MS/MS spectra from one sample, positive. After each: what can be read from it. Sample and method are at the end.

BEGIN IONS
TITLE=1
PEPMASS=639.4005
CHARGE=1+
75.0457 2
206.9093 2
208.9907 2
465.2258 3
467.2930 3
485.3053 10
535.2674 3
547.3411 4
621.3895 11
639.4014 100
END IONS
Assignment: No confident match or formula. Retention time: 5.9 min.

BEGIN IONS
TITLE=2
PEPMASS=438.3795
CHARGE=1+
85.1014 25 C6H13+
89.0598 100
99.1170 4
133.0860 70
151.0965 5 C6H15O4+
177.1122 13
195.1229 5 C8H19O5+
239.1491 38 C10H23O6+ (C13H29N lost)
271.2626 3
421.3527 31 C23H49O6+ (NH3 lost)
END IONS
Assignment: C23H52NO6+; most likely C23H48O6 as [M+NH4]+. No structure assigned. Class: Organooxygen compounds. Confidence 0.99. Retention time: 6.0 min.
Structure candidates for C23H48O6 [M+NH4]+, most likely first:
- 2-[2-[2-[2-(2-tridecoxyethoxy)ethoxy]ethoxy]ethoxy]ethanol, CCCCCCCCCCCCCOCCOCCOCCOCCOCCO: 0.30
- other: 0.70

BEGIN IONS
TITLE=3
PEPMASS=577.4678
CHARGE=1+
81.0701 58
83.0857 62
85.0650 7
85.1013 14
95.0856 65 C7H11+
97.1012 100 C7H13+
109.1012 45 C8H13+
111.1169 60 C8H15+
123.1169 30 C9H15+
125.1325 26 C9H17+
137.1325 18 C10H17+
139.1481 8 C10H19+
151.1482 10 C11H19+
153.1640 4 C11H21+
165.1637 5 C12H21+
179.1795 3 C13H23+
361.3829 18
379.3936 65 C26H51O+ (C6H14O7 lost)
END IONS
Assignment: C32H64O8, [M+H]+: CC(O)CCCCCCCCCCCCCCCCCCCCCC(O)CCOC1OC(CO)C(O)C(O)C1O or an isomer (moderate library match). Chain, branch and double-bond positions are not determined. Compound class: Lipids and lipid-like molecules > Fatty Acyls. Retention time: 6.1 min.

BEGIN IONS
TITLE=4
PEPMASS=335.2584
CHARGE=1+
81.0701 4 C6H9+
93.0699 3 C7H9+
95.0855 7 C7H11+
99.0804 2
105.0698 2 C8H9+
107.0854 4 C8H11+
109.0650 5 C7H9O+
109.1012 4 C8H13+
111.0804 2 C7H11O+
119.0856 4 C9H11+
121.1012 4 C9H13+
123.0804 24 C8H11O+
123.1169 2 C9H15+
133.1012 2 C10H13+
135.0804 2 C9H11O+
135.1165 2
137.0963 4 C9H13O+ (C12H22O2 lost)
139.1121 3 C9H15O+ (C12H20O2 lost)
145.1013 2 C11H13+ (C10H22O3 lost)
147.1167 2 C11H15+ (C10H20O3 lost)
149.0961 2
149.1327 2 C11H17+ (C10H18O3 lost)
151.1118 35 C10H15O+ (C11H20O2 lost)
161.1328 2 C12H17+ (C9H18O3 lost)
165.1274 3 C11H17O+ (C10H18O2 lost)
167.1432 1
179.1430 40 C12H19O+ (C9H16O2 lost)
187.1484 2
193.1585 2 C13H21O+ (C8H14O2 lost)
205.1585 2
235.1694 2
247.1686 1
261.2212 3 C18H29O+ (C3H6O2 lost)
279.1957 10 C17H27O3+ (C4H8 lost)
303.2320 8 C20H31O2+ (CH4O lost)
335.2581 100 C21H35O3+ precursor
END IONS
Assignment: Composition C21H35O3+; not identified further. Confidence 1.00. Retention time: 6.2 min.

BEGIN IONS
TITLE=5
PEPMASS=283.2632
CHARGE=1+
79.0544 17 C6H7+
81.0700 85 C6H9+
83.0494 11 C5H7O+
83.0857 31 C6H11+
85.1013 21 C6H13+ (C12H22O2 lost)
93.0699 44 C7H9+ (C11H26O2 lost)
95.0856 97 C7H11+ (C11H24O2 lost)
97.1012 33 C7H13+ (C11H22O2 lost)
99.0804 14 C6H11O+ (C12H24O lost)
107.0855 36 C8H11+ (C10H24O2 lost)
109.1012 70 C8H13+ (C10H22O2 lost)
113.0960 23 C7H13O+ (C11H22O lost)
119.0856 10 C9H11+ (C9H24O2 lost)
121.1011 66 C9H13+ (C9H22O2 lost)
123.1167 43 C9H15+ (C9H20O2 lost)
125.0961 100 C8H13O+ (C10H22O lost)
127.1118 9 C8H15O+ (C10H20O lost)
135.0802 9
135.1167 45 C10H15+ (C8H20O2 lost)
137.1327 9 C10H17+ (C8H18O2 lost)
141.0907 45 C8H13O2+ (C10H22 lost)
141.1274 20 C9H17O+ (C9H18O lost)
149.0961 10
149.1328 23 C11H17+ (C7H18O2 lost)
153.1274 14 C10H17O+ (C8H18O lost)
155.1066 85 C9H15O2+ (C9H20 lost)
163.1471 10
191.1793 11
205.1950 30 C15H25+ (C3H10O2 lost)
215.1794 18
223.2063 22 C15H27O+ (C3H8O lost)
233.1901 28
247.2419 14 C18H31+ (2 H2O lost)
251.2006 85
265.2536 11 C18H33O+ (H2O lost)
283.2631 32 C18H35O2+ precursor
END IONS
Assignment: C18H35O2+; most likely C18H34O2 as [M+H]+. No structure assigned. Confidence 0.83. Retention time: 6.2 min.

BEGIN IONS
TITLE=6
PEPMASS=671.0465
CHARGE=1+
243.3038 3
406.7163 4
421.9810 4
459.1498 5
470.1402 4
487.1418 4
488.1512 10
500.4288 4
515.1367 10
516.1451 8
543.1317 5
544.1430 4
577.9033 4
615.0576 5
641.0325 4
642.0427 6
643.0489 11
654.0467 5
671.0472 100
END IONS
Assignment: No confident match or formula. Retention time: 6.2 min.

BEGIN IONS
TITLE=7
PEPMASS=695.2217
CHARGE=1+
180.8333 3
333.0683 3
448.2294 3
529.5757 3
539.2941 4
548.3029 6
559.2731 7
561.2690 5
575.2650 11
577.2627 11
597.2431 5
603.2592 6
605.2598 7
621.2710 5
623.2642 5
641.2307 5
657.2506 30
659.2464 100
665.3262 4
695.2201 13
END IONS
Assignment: Unknown. Retention time: 6.3 min.

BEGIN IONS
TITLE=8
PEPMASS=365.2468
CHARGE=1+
81.0701 8 C6H9+
91.0543 9 C7H7+
93.0700 16 C7H9+
95.0491 8 C6H7O+
95.0857 27 C7H11+
97.0648 8 C6H9O+
105.0699 22 C8H9+
107.0852 10 C8H11+
109.1011 15 C8H13+
113.0962 9 C7H13O+
119.0857 30 C9H11+
121.1012 24 C9H13+
123.0797 8 C8H11O+
131.0854 13 C10H11+
133.0649 100 C9H9O+
133.1011 8 C10H13+
137.0961 22 C9H13O+
139.1118 21 C9H15O+
143.0857 11 C11H11+
145.1011 22 C11H13+
147.0805 14 C10H11O+
147.1167 14 C11H15+
157.1015 26 C12H13+
159.1164 11 C12H15+
161.0960 37 C11H13O+
163.1119 9 C11H15O+
171.1167 10 C13H15+ (C12H18O2 lost)
185.0963 10 C13H13O+ (C12H20O lost)
185.1327 13 C14H17+ (C11H16O2 lost)
191.1434 8 C13H19O+ (C12H14O lost)
195.1165 8 C15H15+ (C10H18O2 lost)
199.1116 10 C14H15O+ (C11H18O lost)
203.1430 58 C14H19O+ (C11H14O lost)
215.1431 8 C15H19O+ (C10H14O lost)
255.1748 9 C18H23O+ (C7H10O lost)
301.1466 8
END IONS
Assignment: C25H33O2+; most likely C25H32O2 as [M+H]+. No structure assigned. Confidence 0.99. Retention time: 6.4 min.
Structure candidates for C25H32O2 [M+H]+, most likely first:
- CC(C=O)=CC=CC=C(C)C=CC=C(C)C=CC1=C(C)C(=O)CCC1(C)C (in silico): 0.09
- CC(C=CC1=C(O)CCCC1(C)C)=CC=CC(C)=Cc1ccc(O)c(C)c1: 0.04
- other: 0.87

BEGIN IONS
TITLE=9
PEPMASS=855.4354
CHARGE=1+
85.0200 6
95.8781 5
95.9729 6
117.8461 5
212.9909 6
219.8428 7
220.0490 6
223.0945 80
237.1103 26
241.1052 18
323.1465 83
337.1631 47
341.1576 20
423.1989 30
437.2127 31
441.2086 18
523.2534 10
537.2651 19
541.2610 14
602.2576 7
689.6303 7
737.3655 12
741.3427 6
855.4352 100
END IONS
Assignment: No annotation. Retention time: 6.6 min.

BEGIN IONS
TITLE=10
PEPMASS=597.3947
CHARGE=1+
81.0701 6 C6H9+
93.0699 10 C7H9+
95.0854 7 C7H11+
105.0701 16 C8H9+
107.0858 10 C8H11+
109.1012 9 C8H13+
119.0857 20 C9H11+
131.0855 13 C10H11+
133.0648 100 C9H9O+
133.1013 11 C10H13+
135.1167 7 C10H15+
143.0852 7 C11H11+
145.1007 16 C11H13+
147.1173 10 C11H15+
149.0963 5 C10H13O+
157.1015 13 C12H13+
159.0806 9 C11H11O+
159.1168 35 C12H15+
161.0965 5 C11H13O+
161.1317 6 C12H17+
169.1014 9 C13H13+
171.1169 13 C13H15+
173.1327 74 C13H17+
183.1167 5 C14H15+
185.1329 10 C14H17+
187.1118 8 C13H15O+
187.1479 5 C14H19+
189.1277 6 C13H17O+
195.1174 6 C15H15+
197.1324 9 C15H17+
201.1274 28 C14H17O+
209.1326 7 C16H17+
213.1278 9 C15H17O+
215.1439 8 C15H19O+
223.1478 5 C17H19+
231.1379 7 C15H19O2+
END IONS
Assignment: Composition C40H53O4+; not identified further. Class: Prenol lipids. Confidence 1.00. Retention time: 6.6 min.

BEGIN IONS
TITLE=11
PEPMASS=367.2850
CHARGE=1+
81.0702 17 C6H9+
83.0859 6 C6H11+
85.8943 4
93.0701 8 C7H9+
95.0857 19 C7H11+
99.0805 17 C6H11O+
105.0700 10 C8H9+
107.0855 14 C8H11+
109.0648 10 C7H9O+
109.1016 9 C8H13+
119.0855 10 C9H11+
121.0652 7 C8H9O+
121.1015 5 C9H13+
123.1171 7 C9H15+
133.1012 12 C10H13+
135.0802 5 C9H11O+
135.1167 5 C10H15+
137.0960 9 C9H13O+
139.1118 5 C9H15O+
145.1004 7 C11H13+
147.1170 6 C11H15+
152.1735 3
161.1324 12 C12H17+
163.1117 5 C11H15O+
165.1275 69 C11H17O+
173.1334 5 C13H17+ (C9H22O4 lost)
177.1269 11 C12H17O+ (C10H22O3 lost)
209.1901 16 C14H25O+ (C8H14O3 lost)
237.1854 5 C15H25O2+ (C7H14O2 lost)
261.1841 4
289.2534 24 C20H33O+ (C2H6O3 lost)
307.2631 6 C20H35O2+ (C2H4O2 lost)
317.2105 5
317.2477 100 C21H33O2+ (CH6O2 lost)
335.2578 38 C21H35O3+ (CH4O lost)
349.2737 73 C22H37O3+ (H2O lost)
END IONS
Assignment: Composition C22H39O4+; not identified further. Confidence 0.99. Retention time: 6.7 min.

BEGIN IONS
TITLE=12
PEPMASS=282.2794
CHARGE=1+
79.0546 7
81.0701 27 C6H9+
83.0493 4 C5H7O+ (C13H29N lost)
83.0857 47 C6H11+ (C12H25NO lost)
85.1012 8 C6H13+ (C12H23NO lost)
86.0602 8 C4H8NO+ (C14H28 lost)
86.0965 3
93.0700 12 C7H9+ (C11H27NO lost)
95.0855 31 C7H11+ (C11H25NO lost)
97.0649 17 C6H9O+ (C12H27N lost)
97.1012 52 C7H13+ (C11H23NO lost)
100.0756 18 C5H10NO+ (C13H26 lost)
107.0857 20 C8H11+ (C10H25NO lost)
109.1012 21 C8H13+ (C10H23NO lost)
111.0809 16 C7H11O+ (C11H25N lost)
111.1168 24 C8H15+ (C10H21NO lost)
113.8873 4
114.0916 19 C6H12NO+ (C12H24 lost)
121.1014 20 C9H13+ (C9H23NO lost)
123.1169 11 C9H15+ (C9H21NO lost)
125.0960 9 C8H13O+ (C10H23N lost)
125.1325 5 C9H17+ (C9H19NO lost)
128.1076 16 C7H14NO+ (C11H22 lost)
135.1169 26 C10H15+ (C8H21NO lost)
137.1327 4 C10H17+ (C8H19NO lost)
139.1117 6 C9H15O+ (C9H21N lost)
149.1326 24 C11H17+ (C7H19NO lost)
161.0580 4
163.1484 11
177.1638 9
181.1582 4 C12H21O+ (C6H15N lost)
191.1794 9
240.2697 4
247.2419 37 C18H31+ (H2O + NH3 lost)
265.2525 38 C18H33O+ (NH3 lost)
282.2791 100 C18H36NO+ precursor
END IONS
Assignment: C18H35NO, seen as [M+H]+: FA 18:1 amide. The chain is known only by its carbons and double bonds. Class: fatty acid amide. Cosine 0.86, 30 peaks. Retention time: 6.8 min.

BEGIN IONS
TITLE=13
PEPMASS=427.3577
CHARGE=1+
77.0046 4
81.0702 9 C6H9+
83.0859 7 C6H11+
84.9821 5
95.0857 7 C7H11+
107.0856 9 C8H11+
109.1012 100 C8H13+
109.8994 4
119.0856 6 C9H11+
121.1008 10 C9H13+
127.1121 24 C8H15O+
131.0862 6 C10H11+
133.1014 5 C10H13+
145.1012 5 C11H13+
147.1170 10 C11H15+
157.1014 6 C12H13+
159.1164 10 C12H15+
159.1715 4
161.1331 5 C12H17+
171.1164 6 C13H15+
173.1322 9 C13H17+
177.0951 4
205.2201 4
211.1475 5 C16H19+
253.1955 42 C19H25+ (C10H22O2 lost)
271.2060 42 C19H27O+ (C10H20O lost)
283.2410 18 C21H31+ (C8H16O2 lost)
409.3475 7 C29H45O+ (H2O lost)
427.3575 19 C29H47O2+ precursor
END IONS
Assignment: Composition C29H47O2+; not identified further. Confidence 0.98. Retention time: 6.9 min.

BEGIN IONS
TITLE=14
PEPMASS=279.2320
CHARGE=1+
79.0544 27 C6H7+
81.0700 89 C6H9+ (C12H22O2 lost)
83.0491 16 C5H7O+ (C13H24O lost)
83.0857 13 C6H11+ (C12H20O2 lost)
85.0649 8 C5H9O+ (C13H22O lost)
91.0546 9 C7H7+ (C11H24O2 lost)
93.0700 47 C7H9+ (C11H22O2 lost)
95.0855 95 C7H11+ (C11H20O2 lost)
97.0650 14 C6H9O+ (C12H22O lost)
97.1011 9 C7H13+ (C11H18O2 lost)
107.0854 37 C8H11+ (C10H20O2 lost)
109.1012 38 C8H13+ (C10H18O2 lost)
119.0856 12 C9H11+ (C9H20O2 lost)
121.1012 54 C9H13+ (C9H18O2 lost)
123.0801 8 C8H11O+ (C10H20O lost)
123.1168 30 C9H15+ (C9H16O2 lost)
131.0853 17 C10H11+ (C8H20O2 lost)
133.1012 11 C10H13+ (C8H18O2 lost)
135.0805 9 C9H11O+ (C9H20O lost)
135.1169 24 C10H15+ (C8H16O2 lost)
137.1323 13 C10H17+ (C8H14O2 lost)
139.1118 81 C9H15O+ (C9H16O lost)
141.1273 10 C9H17O+ (C9H14O lost)
145.1015 11 C11H13+ (C7H18O2 lost)
147.1167 10 C11H15+ (C7H16O2 lost)
149.0963 17 C10H13O+ (C8H18O lost)
149.1329 18 C11H17+ (C7H14O2 lost)
159.1169 10
161.1324 9 C12H17+ (C6H14O2 lost)
163.1119 12 C11H15O+ (C7H16O lost)
167.1429 11 C11H19O+ (C7H12O lost)
219.2107 8 C16H27+ (C2H4O2 lost)
243.2103 10 C18H27+ (2 H2O lost)
251.2371 16 C17H31O+ (CO lost)
261.2211 25 C18H29O+ (H2O lost)
279.2317 100 C18H31O2+ precursor
END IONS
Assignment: Composition C18H31O2+; not identified further. Class: Fatty Acyls. Confidence 1.00. Retention time: 6.9 min.

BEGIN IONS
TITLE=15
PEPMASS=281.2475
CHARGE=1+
81.0701 20 C6H9+
82.9449 3
83.0856 6 C6H11+ (C12H22O2 lost)
85.0291 2 C4H5O2+ (C14H28 lost)
95.0856 21 C7H11+ (C11H22O2 lost)
97.1014 6 C7H13+ (C11H20O2 lost)
99.0805 4 C6H11O+ (C12H22O lost)
109.0648 5 C7H9O+ (C11H24O lost)
109.1010 12 C8H13+ (C10H20O2 lost)
111.1175 2 C8H15+ (C10H18O2 lost)
119.0858 3 C9H11+ (C9H22O2 lost)
121.1016 2 C9H13+ (C9H20O2 lost)
123.1168 8 C9H15+ (C9H18O2 lost)
127.0753 4 C7H11O2+ (C11H22 lost)
127.0912 2
127.9497 2
137.1324 4 C10H17+ (C8H16O2 lost)
141.0911 7 C8H13O2+ (C10H20 lost)
151.1485 8 C11H19+ (C7H14O2 lost)
165.1276 6 C11H17O+ (C7H16O lost)
169.1224 3 C10H17O2+ (C8H16 lost)
179.1431 8 C12H19O+ (C6H14O lost)
193.1615 2
207.1744 5 C14H23O+ (C4H10O lost)
263.2363 7 C18H31O+ (H2O lost)
281.2477 100 C18H33O2+ precursor
END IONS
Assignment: Composition C18H33O2+; not identified further. Confidence 1.00. Retention time: 7.1 min.

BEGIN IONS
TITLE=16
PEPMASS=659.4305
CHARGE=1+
81.0701 5 C6H9+
93.0702 6 C7H9+
95.0492 5 C6H7O+
95.0852 6 C7H11+
105.0699 6 C8H9+
107.0854 5 C8H11+
109.1013 100 C8H13+
119.0856 11 C9H11+
121.1014 9 C9H13+
125.0955 4 C8H13O+
131.0853 8 C10H11+
133.1013 6 C10H13+
135.0802 8 C9H11O+
135.1166 5
137.0960 5 C9H13O+
141.0540 4
143.0858 6 C11H11+
145.1018 4 C11H13+
147.0803 12 C10H11O+
149.0964 9 C10H13O+
157.1013 9 C12H13+
159.0806 6 C11H11O+
159.1169 6 C12H15+
161.0962 7 C11H13O+
169.1015 5 C13H13+
171.1172 6 C13H15+
183.1167 5 C14H15+
185.1325 6 C14H17+
195.1169 6 C15H15+
197.1323 7 C15H17+
199.1484 6 C15H19+
207.1174 4 C16H15+
209.1332 7 C16H17+
213.1274 5 C15H17O+
215.1431 4 C15H19O+
223.1491 4 C17H19+
END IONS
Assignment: Putatively Fucoxanthin (C42H58O6, [M+H]+): CC(=O)OC1CC(C)(C)C(=C=CC(C)=CC=CC(C)=CC=CC=C(C)C=CC=C(C)C(=O)CC23OC2(C)CC(O)CC3(C)C)C(C)(O)C1. (Lipids and lipid-like molecules / Prenol lipids). Retention time: 7.2 min.

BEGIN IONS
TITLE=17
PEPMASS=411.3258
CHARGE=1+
81.0701 4
83.0854 4 C6H11+
95.0856 9 C7H11+
97.1016 4
109.1012 8 C8H13+
123.1168 8 C9H15+
145.1012 6 C11H13+
147.0813 4
173.0961 82 C12H13O+
175.1118 28 C12H15O+
187.1117 7 C13H15O+
189.0913 5 C12H13O2+
191.1068 100 C12H15O2+
199.1119 4 C14H15O+
201.1281 7 C14H17O+
213.1280 7 C15H17O+ (C13H26O lost)
215.1432 6 C15H19O+ (C13H24O lost)
227.1435 8 C16H19O+ (C12H24O lost)
239.1425 4
241.1588 7 C17H21O+ (C11H22O lost)
393.3145 45 C28H41O+ (H2O lost)
411.3263 39 C28H43O2+ precursor
END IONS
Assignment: Composition C28H43O2+; not identified further. Confidence 1.00. Retention time: 7.2 min.

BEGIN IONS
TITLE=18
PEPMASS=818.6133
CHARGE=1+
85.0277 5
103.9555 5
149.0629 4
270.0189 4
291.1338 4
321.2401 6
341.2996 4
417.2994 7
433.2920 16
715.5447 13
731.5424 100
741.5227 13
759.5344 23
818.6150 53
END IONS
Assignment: Not annotated. Retention time: 7.3 min.

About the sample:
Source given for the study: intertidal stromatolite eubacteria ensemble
Instrument: Q Exactive
Preparation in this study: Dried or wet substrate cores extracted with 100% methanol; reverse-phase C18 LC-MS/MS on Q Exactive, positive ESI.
Extract: methanol (100%)
Material: stromatolite substrate core
Method: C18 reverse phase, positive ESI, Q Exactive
Core depth: top
Study: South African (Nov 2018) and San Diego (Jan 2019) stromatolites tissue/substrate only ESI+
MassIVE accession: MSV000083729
